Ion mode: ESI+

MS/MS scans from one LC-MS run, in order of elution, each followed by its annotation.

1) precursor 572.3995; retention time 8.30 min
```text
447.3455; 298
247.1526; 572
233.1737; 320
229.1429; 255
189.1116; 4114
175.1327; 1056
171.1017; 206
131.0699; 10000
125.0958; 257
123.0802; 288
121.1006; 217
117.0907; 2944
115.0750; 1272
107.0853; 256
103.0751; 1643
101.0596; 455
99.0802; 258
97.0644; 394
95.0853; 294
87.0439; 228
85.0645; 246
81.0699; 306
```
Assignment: Ion C27H58NO11+, likely [M+NH4]+ of C27H54O11; structure open.
Ranked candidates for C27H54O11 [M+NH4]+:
- CC(O)COC(C)COC(C)COC(C)COC(C)COC(C)COC(C)COC(C)COC(C)C(=O)O (in silico) 21%
- CC(O)COC(C)COC(C)COC(C)C(=O)OC(C)COC(C)COC(C)COC(C)COC(C)CO 6%
- CC(O)COC(C)COC(C)COC(C)COC(C)COC(C)COC(C)COC(C)COCCC(=O)O 4%
- none of these 69%
Fragment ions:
- 101.0596: C5H9O2+
- 103.0751: C5H11O2+
- 115.0750: C6H11O2+
- 117.0907: C6H13O2+
- 131.0699: C6H11O3+
- 175.1327: C9H19O3+
- 189.1116: C9H17O4+
- 247.1526: C12H23O5+

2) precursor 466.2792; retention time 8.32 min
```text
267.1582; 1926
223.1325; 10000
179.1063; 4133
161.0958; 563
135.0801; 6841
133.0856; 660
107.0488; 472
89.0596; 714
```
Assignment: Ion C25H40NO7+, likely [M+NH4]+ of C25H36O7; structure open.
Ranked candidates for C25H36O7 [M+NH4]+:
- CC(C)(c1ccc(OCCOCCO)cc1)c1ccc(OCCOCCOCCO)cc1 (in silico) 21%
- none of these 79%
Fragment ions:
- 107.0488: C7H7O+
- 135.0801: C9H11O+
- 161.0958: C11H13O+
- 179.1063: C11H15O2+
- 223.1325: C13H19O3+
- 267.1582: C15H23O4+

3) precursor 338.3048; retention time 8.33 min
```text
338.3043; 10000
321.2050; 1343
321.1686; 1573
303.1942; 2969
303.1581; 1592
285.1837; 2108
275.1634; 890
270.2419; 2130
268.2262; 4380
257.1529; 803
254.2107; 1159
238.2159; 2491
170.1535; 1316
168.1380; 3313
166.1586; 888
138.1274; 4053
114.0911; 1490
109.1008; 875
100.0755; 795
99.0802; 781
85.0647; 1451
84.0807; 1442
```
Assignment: Ion formula C21H40NO2+; adduct and structure open.
Fragment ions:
- 84.0807: C5H10N+
- 85.0647: C5H9O+
- 99.0802: C6H11O+
- 100.0755: C5H10NO+
- 109.1008: C8H13+
- 114.0911: C6H12NO+
- 138.1274: C9H16N+
- 166.1586: C11H20N+
- 168.1380: C10H18NO+
- 170.1535: C10H20NO+
- 238.2159: C15H28NO+
- 254.2107: C15H28NO2+ (C6H12 lost)
- 268.2262: C16H30NO2+ (C5H10 lost)
- 270.2419: C16H32NO2+ (C5H8 lost)
- 338.3043: precursor

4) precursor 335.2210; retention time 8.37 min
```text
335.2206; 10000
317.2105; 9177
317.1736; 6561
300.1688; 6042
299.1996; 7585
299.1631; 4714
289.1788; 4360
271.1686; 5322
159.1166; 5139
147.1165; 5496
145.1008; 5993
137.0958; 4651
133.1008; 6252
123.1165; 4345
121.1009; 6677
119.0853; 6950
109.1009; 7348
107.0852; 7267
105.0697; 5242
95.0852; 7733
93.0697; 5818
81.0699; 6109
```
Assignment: Ion formula C20H31O4+; adduct and structure open.
Fragment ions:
- 81.0699: C6H9+
- 93.0697: C7H9+
- 95.0852: C7H11+
- 105.0697: C8H9+
- 107.0852: C8H11+
- 109.1009: C8H13+
- 119.0853: C9H11+
- 123.1165: C9H15+
- 137.0958: C9H13O+
- 147.1165: C11H15+
- 271.1686: C18H23O2+ (C2H8O2 lost)
- 289.1788: C18H25O3+ (C2H6O lost)
- 299.1996: C20H27O2+ (2 H2O lost)
- 317.2105: C20H29O3+ (H2O lost)
- 335.2206: precursor

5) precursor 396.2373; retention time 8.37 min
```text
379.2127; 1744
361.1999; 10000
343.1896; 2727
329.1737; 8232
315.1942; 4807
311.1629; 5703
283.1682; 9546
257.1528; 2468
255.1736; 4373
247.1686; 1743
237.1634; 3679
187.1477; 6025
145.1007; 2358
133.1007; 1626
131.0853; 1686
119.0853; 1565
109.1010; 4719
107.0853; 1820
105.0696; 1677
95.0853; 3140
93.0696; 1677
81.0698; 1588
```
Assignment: Ion C21H34NO6+, likely [M+NH4]+ of C21H30O6; structure open.
Fragment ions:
- 81.0698: C6H9+
- 93.0696: C7H9+
- 95.0853: C7H11+
- 105.0696: C8H9+
- 107.0853: C8H11+
- 109.1010: C8H13+
- 119.0853: C9H11+
- 131.0853: C10H11+
- 187.1477: C14H19+
- 237.1634: C18H21+
- 247.1686: C16H23O2+
- 255.1736: C18H23O+
- 283.1682: C19H23O2+
- 311.1629: C20H23O3+ (CH11NO3 lost)
- 315.1942: C20H27O3+ (CH7NO3 lost)
- 329.1737: C20H25O4+ (CH9NO2 lost)
- 343.1896: C21H27O4+ (2 H2O + NH3 lost)
- 361.1999: C21H29O5+ (H2O + NH3 lost)

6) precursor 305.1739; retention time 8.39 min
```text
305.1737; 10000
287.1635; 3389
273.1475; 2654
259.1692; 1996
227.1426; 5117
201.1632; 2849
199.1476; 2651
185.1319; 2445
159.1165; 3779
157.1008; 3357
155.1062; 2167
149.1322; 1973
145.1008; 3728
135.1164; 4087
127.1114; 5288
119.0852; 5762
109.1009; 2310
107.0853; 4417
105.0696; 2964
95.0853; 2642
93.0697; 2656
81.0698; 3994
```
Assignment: Ion formula C18H25O4+; adduct and structure open.
Ranked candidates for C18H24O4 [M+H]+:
- C=C1CCC(C2CC(=O)OC2=O)C(=O)CCC2C1CC2(C)C 10%
- none of these 90%
Fragment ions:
- 81.0698: C6H9+
- 93.0697: C7H9+
- 95.0853: C7H11+
- 105.0696: C8H9+
- 107.0853: C8H11+
- 109.1009: C8H13+
- 119.0852: C9H11+
- 127.1114: C8H15O+
- 135.1164: C10H15+
- 149.1322: C11H17+
- 155.1062: C9H15O2+
- 157.1008: C12H13+
- 185.1319: C14H17+
- 199.1476: C15H19+
- 201.1632: C15H21+
- 227.1426: C16H19O+ (C2H6O3 lost)
- 259.1692: C17H23O2+ (CH2O2 lost)
- 273.1475: C17H21O3+ (CH4O lost)
- 287.1635: C18H23O3+ (H2O lost)
- 305.1737: precursor

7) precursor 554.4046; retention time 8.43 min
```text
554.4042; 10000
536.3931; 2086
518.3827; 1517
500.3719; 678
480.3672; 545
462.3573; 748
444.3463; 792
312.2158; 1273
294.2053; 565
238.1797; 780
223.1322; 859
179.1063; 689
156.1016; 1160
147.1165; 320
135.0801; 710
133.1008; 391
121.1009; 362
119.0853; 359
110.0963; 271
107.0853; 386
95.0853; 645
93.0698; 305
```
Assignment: Ion C31H56NO7+, likely [M+H]+ of C31H55NO7; structure open.
Fragment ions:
- 93.0698: C7H9+
- 95.0853: C7H11+
- 107.0853: C8H11+
- 110.0963: C7H12N+
- 119.0853: C9H11+
- 135.0801: C9H11O+
- 147.1165: C11H15+
- 156.1016: C8H14NO2+
- 179.1063: C11H15O2+
- 223.1322: C13H19O3+
- 238.1797: C14H24NO2+
- 294.2053: C17H28NO3+
- 312.2158: C17H30NO4+
- 444.3463: C28H46NO3+
- 462.3573: C28H48NO4+ (C3H8O3 lost)
- 480.3672: C28H50NO5+ (C3H6O2 lost)
- 500.3719: C31H50NO4+ (3 H2O lost)
- 518.3827: C31H52NO5+ (2 H2O lost)
- 536.3931: C31H54NO6+ (H2O lost)
- 554.4042: precursor

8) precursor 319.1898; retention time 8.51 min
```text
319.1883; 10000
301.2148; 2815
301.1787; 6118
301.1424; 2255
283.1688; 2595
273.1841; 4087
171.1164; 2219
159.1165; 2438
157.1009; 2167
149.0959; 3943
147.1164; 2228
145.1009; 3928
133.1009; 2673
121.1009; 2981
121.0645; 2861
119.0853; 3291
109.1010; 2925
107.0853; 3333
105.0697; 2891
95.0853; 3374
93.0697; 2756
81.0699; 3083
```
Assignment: Ion formula C19H27O4+; adduct and structure open.
Fragment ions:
- 81.0699: C6H9+
- 93.0697: C7H9+
- 95.0853: C7H11+
- 105.0697: C8H9+
- 107.0853: C8H11+
- 109.1010: C8H13+
- 119.0853: C9H11+
- 121.0645: C8H9O+
- 147.1164: C11H15+
- 149.0959: C10H13O+
- 157.1009: C12H13+
- 171.1164: C13H15+
- 273.1841: C18H25O2+ (CH2O2 lost)
- 283.1688: C19H23O2+ (2 H2O lost)
- 301.1787: C19H25O3+ (H2O lost)
- 319.1883: precursor

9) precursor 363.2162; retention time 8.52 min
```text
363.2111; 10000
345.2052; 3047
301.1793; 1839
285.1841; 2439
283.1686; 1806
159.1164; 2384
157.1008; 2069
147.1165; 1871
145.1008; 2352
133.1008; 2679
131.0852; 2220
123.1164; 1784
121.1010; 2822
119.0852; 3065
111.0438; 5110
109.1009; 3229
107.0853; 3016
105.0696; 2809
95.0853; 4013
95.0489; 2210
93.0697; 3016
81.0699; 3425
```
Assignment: No confident match or formula.

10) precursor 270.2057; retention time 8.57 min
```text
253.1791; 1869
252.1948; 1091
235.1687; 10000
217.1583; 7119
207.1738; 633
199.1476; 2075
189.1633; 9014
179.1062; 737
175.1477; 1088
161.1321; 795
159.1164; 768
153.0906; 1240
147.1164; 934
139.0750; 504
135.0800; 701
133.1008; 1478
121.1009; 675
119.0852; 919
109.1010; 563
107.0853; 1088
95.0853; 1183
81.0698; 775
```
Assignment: Ion C15H28NO3+, likely [M+NH4]+ of C15H24O3; structure open.
Fragment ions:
- 81.0698: C6H9+
- 95.0853: C7H11+
- 107.0853: C8H11+
- 109.1010: C8H13+
- 119.0852: C9H11+
- 135.0800: C9H11O+
- 139.0750: C8H11O2+
- 147.1164: C11H15+
- 153.0906: C9H13O2+
- 161.1321: C12H17+
- 175.1477: C13H19+ (C2H9NO3 lost)
- 189.1633: C14H21+ (CH7NO3 lost)
- 199.1476: C15H19+ (H9NO3 lost)
- 207.1738: C14H23O+ (CH5NO2 lost)
- 217.1583: C15H21O+ (2 H2O + NH3 lost)
- 235.1687: C15H23O2+ (H2O + NH3 lost)
- 252.1948: C15H26NO2+ (H2O lost)
- 253.1791: C15H25O3+ (NH3 lost)

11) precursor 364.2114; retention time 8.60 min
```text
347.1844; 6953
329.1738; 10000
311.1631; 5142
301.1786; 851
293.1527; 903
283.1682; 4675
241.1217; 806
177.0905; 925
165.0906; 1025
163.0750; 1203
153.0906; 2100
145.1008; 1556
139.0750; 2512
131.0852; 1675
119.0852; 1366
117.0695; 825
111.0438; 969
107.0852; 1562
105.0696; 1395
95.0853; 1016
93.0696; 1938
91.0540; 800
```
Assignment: Ion C20H30NO5+, likely [M+NH4]+ of C20H26O5; structure open.
Fragment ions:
- 91.0540: C7H7+
- 93.0696: C7H9+
- 95.0853: C7H11+
- 105.0696: C8H9+
- 107.0852: C8H11+
- 111.0438: C6H7O2+
- 117.0695: C9H9+
- 119.0852: C9H11+
- 131.0852: C10H11+
- 139.0750: C8H11O2+
- 153.0906: C9H13O2+
- 163.0750: C10H11O2+
- 165.0906: C10H13O2+
- 177.0905: C11H13O2+
- 283.1682: C19H23O2+ (CH7NO3 lost)
- 293.1527: C20H21O2+ (H9NO3 lost)
- 301.1786: C19H25O3+ (CH5NO2 lost)
- 311.1631: C20H23O3+ (2 H2O + NH3 lost)
- 329.1738: C20H25O4+ (H2O + NH3 lost)
- 347.1844: C20H27O5+ (NH3 lost)

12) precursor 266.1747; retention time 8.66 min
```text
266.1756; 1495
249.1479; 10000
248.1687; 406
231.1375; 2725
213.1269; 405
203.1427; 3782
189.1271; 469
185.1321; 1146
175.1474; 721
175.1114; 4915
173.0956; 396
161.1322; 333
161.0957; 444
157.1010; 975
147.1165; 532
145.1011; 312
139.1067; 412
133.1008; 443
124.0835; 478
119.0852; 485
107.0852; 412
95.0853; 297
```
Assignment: Ion C15H24NO3+, likely [M+NH4]+ of C15H20O3; structure open.
Fragment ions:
- 107.0852: C8H11+
- 119.0852: C9H11+
- 147.1165: C11H15+
- 157.1010: C12H13+
- 161.0957: C11H13O+
- 175.1114: C12H15O+ (C3H9NO2 lost)
- 175.1474: C13H19+ (C2H5NO3 lost)
- 185.1321: C14H17+ (CH7NO3 lost)
- 189.1271: C13H17O+ (C2H7NO2 lost)
- 203.1427: C14H19O+ (CH5NO2 lost)
- 213.1269: C15H17O+ (2 H2O + NH3 lost)
- 231.1375: C15H19O2+ (H2O + NH3 lost)
- 249.1479: C15H21O3+ (NH3 lost)
- 266.1756: precursor

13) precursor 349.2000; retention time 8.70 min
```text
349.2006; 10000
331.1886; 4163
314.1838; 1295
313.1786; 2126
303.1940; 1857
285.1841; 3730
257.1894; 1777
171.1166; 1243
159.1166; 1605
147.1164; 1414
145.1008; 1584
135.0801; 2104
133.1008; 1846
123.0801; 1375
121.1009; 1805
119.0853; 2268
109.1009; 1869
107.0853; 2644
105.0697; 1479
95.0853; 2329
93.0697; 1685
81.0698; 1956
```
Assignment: Ion C20H29O5+, likely [M+H]+ of C20H28O5; structure open.
Fragment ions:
- 81.0698: C6H9+
- 93.0697: C7H9+
- 95.0853: C7H11+
- 105.0697: C8H9+
- 107.0853: C8H11+
- 109.1009: C8H13+
- 119.0853: C9H11+
- 123.0801: C8H11O+
- 135.0801: C9H11O+
- 147.1164: C11H15+
- 171.1166: C13H15+
- 257.1894: C18H25O+ (C2H4O4 lost)
- 285.1841: C19H25O2+ (CH2O2 + H2O lost)
- 303.1940: C19H27O3+ (CH2O2 lost)
- 313.1786: C20H25O3+ (2 H2O lost)
- 331.1886: C20H27O4+ (H2O lost)
- 349.2006: precursor

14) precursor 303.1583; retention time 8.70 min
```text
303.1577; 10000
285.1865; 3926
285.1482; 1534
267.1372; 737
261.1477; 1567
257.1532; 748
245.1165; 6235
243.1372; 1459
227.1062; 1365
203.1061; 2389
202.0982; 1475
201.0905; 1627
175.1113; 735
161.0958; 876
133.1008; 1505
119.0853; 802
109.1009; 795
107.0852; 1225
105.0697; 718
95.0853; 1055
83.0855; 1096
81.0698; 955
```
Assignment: Ion formula C18H23O4+; adduct and structure open.
Fragment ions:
- 81.0698: C6H9+
- 83.0855: C6H11+
- 95.0853: C7H11+
- 105.0697: C8H9+
- 107.0852: C8H11+
- 109.1009: C8H13+
- 119.0853: C9H11+
- 161.0958: C11H13O+
- 175.1113: C12H15O+
- 201.0905: C13H13O2+
- 202.0982: C13H14O2+•
- 203.1061: C13H15O2+
- 227.1062: C15H15O2+ (C3H8O2 lost)
- 243.1372: C16H19O2+ (C2H4O2 lost)
- 245.1165: C15H17O3+ (C3H6O lost)
- 257.1532: C17H21O2+ (CH2O2 lost)
- 261.1477: C16H21O3+ (C2H2O lost)
- 267.1372: C18H19O2+ (2 H2O lost)
- 285.1482: C18H21O3+ (H2O lost)
- 303.1577: precursor

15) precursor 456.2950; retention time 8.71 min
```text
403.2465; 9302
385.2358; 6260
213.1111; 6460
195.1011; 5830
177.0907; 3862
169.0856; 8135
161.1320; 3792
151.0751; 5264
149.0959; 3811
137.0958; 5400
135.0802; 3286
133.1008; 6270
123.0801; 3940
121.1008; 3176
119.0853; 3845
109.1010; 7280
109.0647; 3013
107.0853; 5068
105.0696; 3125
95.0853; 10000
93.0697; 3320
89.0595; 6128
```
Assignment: Ion C24H42NO7+, likely [M+NH4]+ of C24H38O7; structure open.
Fragment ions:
- 93.0697: C7H9+
- 95.0853: C7H11+
- 105.0696: C8H9+
- 107.0853: C8H11+
- 109.0647: C7H9O+
- 109.1010: C8H13+
- 119.0853: C9H11+
- 123.0801: C8H11O+
- 135.0802: C9H11O+
- 137.0958: C9H13O+
- 149.0959: C10H13O+
- 151.0751: C9H11O2+
- 161.1320: C12H17+
- 169.0856: C9H13O3+
- 177.0907: C11H13O2+
- 195.1011: C11H15O3+
- 213.1111: C11H17O4+
- 385.2358: C24H33O4+ (H9NO3 lost)
- 403.2465: C24H35O5+ (2 H2O + NH3 lost)

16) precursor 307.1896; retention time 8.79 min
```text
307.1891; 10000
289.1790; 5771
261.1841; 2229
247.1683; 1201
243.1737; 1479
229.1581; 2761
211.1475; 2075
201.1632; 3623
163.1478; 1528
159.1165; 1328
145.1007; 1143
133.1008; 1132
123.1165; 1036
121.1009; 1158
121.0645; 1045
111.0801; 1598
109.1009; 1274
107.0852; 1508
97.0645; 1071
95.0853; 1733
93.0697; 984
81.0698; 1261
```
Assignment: Ion formula C18H27O4+; adduct and structure open.
Fragment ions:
- 81.0698: C6H9+
- 93.0697: C7H9+
- 95.0853: C7H11+
- 97.0645: C6H9O+
- 107.0852: C8H11+
- 109.1009: C8H13+
- 111.0801: C7H11O+
- 121.0645: C8H9O+
- 123.1165: C9H15+
- 163.1478: C12H19+
- 201.1632: C15H21+
- 211.1475: C16H19+ (C2H8O4 lost)
- 229.1581: C16H21O+ (C2H6O3 lost)
- 243.1737: C17H23O+ (CH2O2 + H2O lost)
- 247.1683: C16H23O2+ (C2H4O2 lost)
- 261.1841: C17H25O2+ (CH2O2 lost)
- 289.1790: C18H25O3+ (H2O lost)
- 307.1891: precursor

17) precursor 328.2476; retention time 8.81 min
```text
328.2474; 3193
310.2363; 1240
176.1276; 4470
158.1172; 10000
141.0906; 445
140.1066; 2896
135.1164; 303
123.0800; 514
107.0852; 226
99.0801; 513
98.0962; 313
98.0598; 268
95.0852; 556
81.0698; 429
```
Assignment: C18H33NO4, [M+H]+: CC(C)CC1NC(=O)CCCCCCCC(C)OC(=O)CC1O or an isomer (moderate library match).
Fragment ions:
- 107.0852: C8H11+
- 123.0800: C8H11O+
- 135.1164: C10H15+
- 140.1066: C8H14NO+
- 158.1172: C8H16NO2+
- 176.1276: C8H18NO3+
- 310.2363: C18H32NO3+ (H2O lost)
- 328.2474: precursor

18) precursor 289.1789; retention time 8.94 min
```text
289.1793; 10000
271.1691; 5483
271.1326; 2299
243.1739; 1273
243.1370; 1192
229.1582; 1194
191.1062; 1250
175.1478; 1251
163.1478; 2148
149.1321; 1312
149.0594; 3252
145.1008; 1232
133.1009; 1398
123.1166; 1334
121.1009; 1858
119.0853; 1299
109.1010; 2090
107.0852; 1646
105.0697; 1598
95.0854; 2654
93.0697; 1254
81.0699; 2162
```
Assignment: Ion formula C18H25O3+; adduct and structure open.
Fragment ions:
- 81.0699: C6H9+
- 93.0697: C7H9+
- 95.0854: C7H11+
- 105.0697: C8H9+
- 107.0852: C8H11+
- 109.1010: C8H13+
- 119.0853: C9H11+
- 123.1166: C9H15+
- 149.0594: C9H9O2+
- 149.1321: C11H17+
- 163.1478: C12H19+
- 175.1478: C13H19+
- 191.1062: C12H15O2+ (C6H10O lost)
- 229.1582: C16H21O+ (C2H4O2 lost)
- 243.1370: C16H19O2+ (C2H6O lost)
- 243.1739: C17H23O+ (CH2O2 lost)
- 271.1691: C18H23O2+ (H2O lost)
- 289.1793: precursor

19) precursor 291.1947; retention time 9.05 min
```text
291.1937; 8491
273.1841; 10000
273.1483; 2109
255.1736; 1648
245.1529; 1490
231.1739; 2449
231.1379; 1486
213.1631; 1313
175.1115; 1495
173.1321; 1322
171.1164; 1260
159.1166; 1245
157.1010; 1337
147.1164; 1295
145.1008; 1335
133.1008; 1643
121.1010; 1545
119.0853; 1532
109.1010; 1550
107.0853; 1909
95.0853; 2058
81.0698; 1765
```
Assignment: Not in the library, but it fragments like parthenolide (C=C1C(=O)OC2C1CCC(C)=CCCC1(C)OC21) offset by +42.0470 = +C3H6. Formula C18H26O3, [M+H]+. The formula is firmer than the structure.
Fragment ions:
- 81.0698: C6H9+
- 95.0853: C7H11+
- 107.0853: C8H11+
- 109.1010: C8H13+
- 119.0853: C9H11+
- 147.1164: C11H15+
- 157.1010: C12H13+
- 171.1164: C13H15+
- 173.1321: C13H17+
- 175.1115: C12H15O+
- 213.1631: C16H21+ (C2H6O3 lost)
- 231.1379: C15H19O2+ (C3H8O lost)
- 231.1739: C16H23O+ (C2H4O2 lost)
- 245.1529: C16H21O2+ (C2H6O lost)
- 255.1736: C18H23O+ (2 H2O lost)
- 273.1841: C18H25O2+ (H2O lost)
- 291.1937: precursor

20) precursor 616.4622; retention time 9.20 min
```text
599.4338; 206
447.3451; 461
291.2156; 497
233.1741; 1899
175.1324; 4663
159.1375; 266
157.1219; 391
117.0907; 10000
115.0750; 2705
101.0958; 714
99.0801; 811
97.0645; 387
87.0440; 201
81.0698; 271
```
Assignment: [M+NH4]+ of C30H62O11: PPG (10), CC(O)COC(C)COC(C)COC(C)COC(C)COC(C)COC(C)COC(C)COC(C)COC(C)CO, or an isomer much like it. Class: Organooxygen compounds.
Ranked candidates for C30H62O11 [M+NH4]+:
- PPG (10), CC(O)COC(C)COC(C)COC(C)COC(C)COC(C)COC(C)COC(C)COC(C)COC(C)CO 48%
- CC(O)COC(C)COC(C)COC(C)COC(C)COCC(C)OCC(C)OCC(C)OCC(C)OCC(C)O 10%
- none of these 42%
Fragment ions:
- 99.0801: C6H11O+
- 101.0958: C6H13O+
- 115.0750: C6H11O2+
- 117.0907: C6H13O2+
- 175.1324: C9H19O3+
- 233.1741: C12H25O4+
- 291.2156: C15H31O5+
